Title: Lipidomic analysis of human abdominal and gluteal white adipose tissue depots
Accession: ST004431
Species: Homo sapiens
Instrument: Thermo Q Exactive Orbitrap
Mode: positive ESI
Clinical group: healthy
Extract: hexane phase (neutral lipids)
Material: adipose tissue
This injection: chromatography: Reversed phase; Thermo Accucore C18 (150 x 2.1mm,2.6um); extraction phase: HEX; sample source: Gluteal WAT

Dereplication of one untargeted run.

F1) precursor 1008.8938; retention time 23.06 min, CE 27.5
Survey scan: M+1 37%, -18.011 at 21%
71.086:23[C5H11+] 81.071:79[C6H9+] 83.086:58[C6H11+] 91.055:32[C7H7+] 93.070:30[C7H9+] 95.086:100[C7H11+] 97.102:49[C7H13+] 105.070:32[C8H9+] 107.086:22[C8H11+] 109.102:59[C8H13+] 111.117:24[C8H15+] 119.086:37[C9H11+] 121.102:51 123.117:29 131.086:27[C10H11+] 133.102:33[C10H13+] 135.117:33 203.180:48[C15H23+] 269.227:26[C20H29+] 339.290:34[C21H39O3+] 423.384:26[C27H51O3+] 687.630:73[C45H83O4+]
Assignment: Lipid: TG 62:6 (C65H114O6, [M+NH4]+).

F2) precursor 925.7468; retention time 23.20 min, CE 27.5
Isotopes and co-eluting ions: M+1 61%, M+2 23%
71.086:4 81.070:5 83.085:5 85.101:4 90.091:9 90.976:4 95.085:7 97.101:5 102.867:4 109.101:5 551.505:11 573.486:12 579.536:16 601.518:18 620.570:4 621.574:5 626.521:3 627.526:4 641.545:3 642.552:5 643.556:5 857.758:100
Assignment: Unassigned.

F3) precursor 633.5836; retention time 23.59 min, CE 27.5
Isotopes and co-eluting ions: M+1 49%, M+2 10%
55.055:14[C4H7+] 57.071:74[C4H9+] 67.055:42[C5H7+] 69.071:55[C5H9+] 71.086:72[C5H11+] 81.071:78[C6H9+] 83.086:67[C6H11+] 85.102:48[C6H13+] 93.070:8[C7H9+] 95.086:100[C7H11+] 97.102:61[C7H13+] 107.086:9[C8H11+] 109.102:58[C8H13+] 111.117:28[C8H15+] 121.102:27 123.117:28 125.133:7[C9H17+] 135.117:25 137.133:11[C10H17+] 149.133:12 265.253:10[C18H33O+] 633.583:58[precursor]
Assignment: Composition C41H77O4+; not identified further. Likely class: Glycerolipids.

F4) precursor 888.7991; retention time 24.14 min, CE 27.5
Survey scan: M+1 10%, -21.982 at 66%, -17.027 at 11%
67.055:14[C5H7+] 69.071:13[C5H9+] 71.086:20[C5H11+] 81.071:28[C6H9+] 83.086:20[C6H11+] 85.102:12[C6H13+] 95.086:35[C7H11+] 97.102:18[C7H13+] 109.102:21[C8H13+] 111.117:8[C8H15+] 121.102:9 123.117:14 135.117:8 137.133:7[C10H17+] 575.504:13[C37H67O4+] 581.543:12 582.546:8 589.521:14[C38H69O4+] 603.534:40 604.528:8 631.562:11 888.800:100[precursor]
Assignment: Formula only (level 4): ion C56H106NO6+; adduct uncertain.

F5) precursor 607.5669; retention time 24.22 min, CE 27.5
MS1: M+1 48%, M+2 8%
55.055:6[C4H7+] 57.071:96[C4H9+] 59.050:3 67.055:23[C5H7+] 69.071:22[C5H9+] 71.086:100[C5H11+] 81.071:49[C6H9+] 83.086:38[C6H11+] 85.102:66[C6H13+] 95.086:73[C7H11+] 97.102:44[C7H13+] 99.117:9[C7H15+] 109.102:48[C8H13+] 111.117:21[C8H15+] 113.133:3 123.117:26 125.133:5[C9H17+] 137.133:14[C10H17+] 151.149:4 249.258:3 267.269:5[C18H35O+] 607.567:54[precursor]
Assignment: Composition C39H75O4+; not identified further. Likely class: Glycerolipids.

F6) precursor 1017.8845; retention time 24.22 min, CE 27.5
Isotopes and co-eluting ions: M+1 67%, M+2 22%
81.071:5[C6H9+] 83.086:3[C6H11+] 95.086:6[C7H11+] 96.964:3 97.102:3[C7H13+] 109.102:3[C8H13+] 111.117:2[C8H15+] 113.094:2 113.099:4 121.102:2 135.117:2 601.521:5 623.502:9[C39H68NaO4+] 625.518:2[C39H70NaO4+] 651.533:3[C41H72NaO4+] 679.566:3[C43H76NaO4+] 707.596:3[C45H80NaO4+] 713.645:5 715.662:5 735.628:10[C47H84NaO4+] 737.643:7[C47H86NaO4+] 1017.884:100[precursor]
Assignment: Tentative composition C65H118NaO6+.

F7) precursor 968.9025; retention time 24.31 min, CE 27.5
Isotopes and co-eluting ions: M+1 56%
67.055:25[C5H7+] 69.070:21[C5H9+] 71.086:9[C5H11+] 81.071:43[C6H9+] 83.086:26[C6H11+] 93.070:11[C7H9+] 95.086:48[C7H11+] 97.102:24[C7H13+] 107.086:8[C8H11+] 109.102:30[C8H13+] 111.117:13[C8H15+] 121.102:23 123.117:19 135.117:22 137.133:8[C10H17+] 149.133:11 263.237:8[C18H31O+] 265.253:23[C18H33O+] 350.378:9 601.520:100[C39H69O4+] 603.536:40[C39H71O4+] 900.808:9
Assignment: Composition C63H118NO5+; not identified further. This ion alone may not settle the call.

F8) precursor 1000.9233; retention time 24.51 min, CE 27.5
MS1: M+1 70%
71.086:8[C5H11+] 81.071:39[C6H9+] 83.086:37[C6H11+] 93.071:6[C7H9+] 95.086:47[C7H11+] 97.102:37[C7H13+] 107.086:8[C8H11+] 109.102:30[C8H13+] 111.117:19[C8H15+] 121.102:22 123.117:14 135.117:23 137.133:7[C10H17+] 149.133:11 247.242:10[C18H31+] 265.253:24[C18H33O+] 363.363:12[C25H47O+] 603.536:55[C39H71O4+] 617.551:7[C40H73O4+] 631.567:9[C41H75O4+] 673.614:10[C44H81O4+] 701.646:100[C46H85O4+]
Assignment: Ion C64H122NO6+, likely [M+NH4]+ of C64H118O6; structure open. Likely class: Glycerolipids.

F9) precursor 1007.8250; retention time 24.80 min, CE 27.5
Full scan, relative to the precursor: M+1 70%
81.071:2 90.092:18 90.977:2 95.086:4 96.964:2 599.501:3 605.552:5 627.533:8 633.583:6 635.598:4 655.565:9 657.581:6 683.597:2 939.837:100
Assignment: Unassigned.

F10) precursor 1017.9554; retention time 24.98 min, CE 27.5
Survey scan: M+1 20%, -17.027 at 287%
81.071:78[C6H9+] 83.086:79[C6H11+] 95.086:90[C7H11+] 96.090:28 97.102:69[C7H13+] 109.102:59[C8H13+] 111.117:37[C8H15+] 121.102:40 123.117:28 135.117:35 265.253:25[C18H33O+] 266.257:25 604.539:35 605.543:54[C38H71NO4+•] 606.546:23 633.576:25 634.582:23[C40H76NO4+] 661.605:27[C42H79NO4+•] 688.633:24 716.664:44 717.668:100[C46H87NO4+•] 718.672:86[C46H88NO4+]
Assignment: Composition C64H125N2O6+; not identified further. This ion alone may not settle the call.

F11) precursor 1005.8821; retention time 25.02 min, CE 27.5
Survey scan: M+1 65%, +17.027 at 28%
71.086:2[C5H11+] 81.071:5[C6H9+] 83.086:3[C6H11+] 85.102:2[C6H13+] 95.086:5[C7H11+] 96.964:1 97.102:3[C7H13+] 109.102:4[C8H13+] 111.117:2[C8H15+] 121.102:2 123.117:2 135.117:2 149.133:1 265.253:1[C18H33O+] 601.520:7 623.502:12[C39H68NaO4+] 651.536:1[C41H72NaO4+] 701.646:6 703.661:7 723.628:12[C46H84NaO4+] 725.643:10[C46H86NaO4+] 1005.884:100[precursor]
Assignment: Tentative composition C64H118NaO6+.

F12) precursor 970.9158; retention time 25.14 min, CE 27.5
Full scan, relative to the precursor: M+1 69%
69.071:18[C5H9+] 71.086:7[C5H11+] 81.071:25[C6H9+] 83.086:21[C6H11+] 85.102:5[C6H13+] 93.070:6[C7H9+] 95.086:33[C7H11+] 97.102:18[C7H13+] 107.086:5[C8H11+] 109.102:20[C8H13+] 111.117:10[C8H15+] 121.102:19 123.117:7 135.117:18 149.133:10 151.148:4 163.148:4[C12H19+] 247.242:8[C18H31+] 265.253:23[C18H33O+] 350.379:10[C24H48N+] 367.285:4 603.536:100[C39H71O4+]
Assignment: Composition C63H120NO5+; not identified further. This ion alone may not settle the call.

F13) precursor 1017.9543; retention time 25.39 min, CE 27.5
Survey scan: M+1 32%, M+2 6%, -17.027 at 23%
71.086:35[C5H11+] 81.071:76[C6H9+] 83.086:49[C6H11+] 85.102:28[C6H13+] 95.086:100[C7H11+] 96.090:28 97.102:47[C7H13+] 109.102:57[C8H13+] 110.105:22 123.117:36 266.285:39[C18H36N+] 522.526:36 523.529:35 602.525:22 603.527:38[C38H69NO4+•] 604.532:26[C38H70NO4+] 716.665:26 717.668:41[C46H87NO4+•] 718.674:51[C46H88NO4+] 719.683:47 720.687:39[C46H90NO4+] 761.759:59
Assignment: Composition C64H125N2O6+; not identified further. This ion alone may not settle the call.

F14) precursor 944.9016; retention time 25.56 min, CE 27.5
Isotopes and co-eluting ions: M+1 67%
67.055:21[C5H7+] 69.071:27[C5H9+] 71.086:10[C5H11+] 81.071:36[C6H9+] 83.086:29[C6H11+] 85.102:8[C6H13+] 93.071:6[C7H9+] 95.086:37[C7H11+] 97.102:23[C7H13+] 109.102:25[C8H13+] 111.117:15[C8H15+] 121.102:23 123.117:12 135.117:22 137.133:7[C10H17+] 149.133:12 247.242:10[C18H31+] 265.253:29[C18H33O+] 324.363:12[C22H46N+] 575.505:24[C37H67O4+] 577.520:17[C37H69O4+] 603.536:100[C39H71O4+]
Assignment: Composition C61H118NO5+; not identified further. This ion alone may not settle the call.

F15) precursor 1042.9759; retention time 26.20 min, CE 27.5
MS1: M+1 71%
81.071:88[C6H9+] 83.086:49[C6H11+] 85.102:24[C6H13+] 93.071:15[C7H9+] 95.086:100[C7H11+] 97.102:51[C7H13+] 109.102:57[C8H13+] 111.117:23[C8H15+] 121.102:28 123.117:36 135.117:30 137.133:14[C10H17+] 149.133:15 263.237:22[C18H31O+] 265.253:19[C18H33O+] 601.520:63[C39H69O4+] 629.552:26[C41H73O4+] 657.583:27[C43H77O4+] 687.630:23[C45H83O4+] 715.661:18[C47H87O4+] 743.692:79[C49H91O4+] 745.708:97[C49H93O4+]
Assignment: Tentative composition C67H128NO6+.

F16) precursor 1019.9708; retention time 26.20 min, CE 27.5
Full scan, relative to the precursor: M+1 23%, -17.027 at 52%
71.086:34[C5H11+] 81.071:57[C6H9+] 82.074:17 83.086:55[C6H11+] 85.102:28[C6H13+] 95.086:84[C7H11+] 96.090:24 97.102:47[C7H13+] 109.102:39[C8H13+] 110.105:16 111.117:26[C8H15+] 121.102:24 123.117:17 135.117:25 265.253:21[C18H33O+] 266.256:23 604.539:40 605.542:51[C38H71NO4+•] 606.546:26 718.679:45 719.683:100 720.687:99
Assignment: Composition C64H127N2O6+; not identified further. This ion alone may not settle the call.

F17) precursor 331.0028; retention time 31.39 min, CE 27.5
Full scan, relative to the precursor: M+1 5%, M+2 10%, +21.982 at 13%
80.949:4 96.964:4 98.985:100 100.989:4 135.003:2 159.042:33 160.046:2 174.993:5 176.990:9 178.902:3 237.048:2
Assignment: Unknown.

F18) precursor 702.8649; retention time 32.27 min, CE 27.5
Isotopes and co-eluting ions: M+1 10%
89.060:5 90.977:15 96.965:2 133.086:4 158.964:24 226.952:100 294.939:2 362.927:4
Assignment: Unassigned.

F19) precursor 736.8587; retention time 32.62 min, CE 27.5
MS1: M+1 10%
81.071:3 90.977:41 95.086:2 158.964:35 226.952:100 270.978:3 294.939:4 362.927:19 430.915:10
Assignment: No annotation.

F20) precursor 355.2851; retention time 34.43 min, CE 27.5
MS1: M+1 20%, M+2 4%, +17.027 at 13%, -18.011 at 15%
57.071:100[C4H9+] 67.055:25[C5H7+] 69.071:36[C5H9+] 71.086:39[C5H11+] 81.071:68[C6H9+] 83.086:37[C6H11+] 85.102:25[C6H13+] 90.977:18 95.086:80[C7H11+] 96.964:19 97.102:34[C7H13+] 103.076:31 109.102:53[C8H13+] 121.102:20 123.117:32 127.112:20 133.102:16[C10H13+] 147.117:18[C11H15+] 149.133:19 155.143:16 245.227:22[C18H29+] 355.284:44[precursor]
Assignment: Level 3: related to MG 18:1, with -H2 (-2.0157 Da). 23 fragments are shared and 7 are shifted. Formula C21H38O4, [M+H]+. The scaffold is a hypothesis.
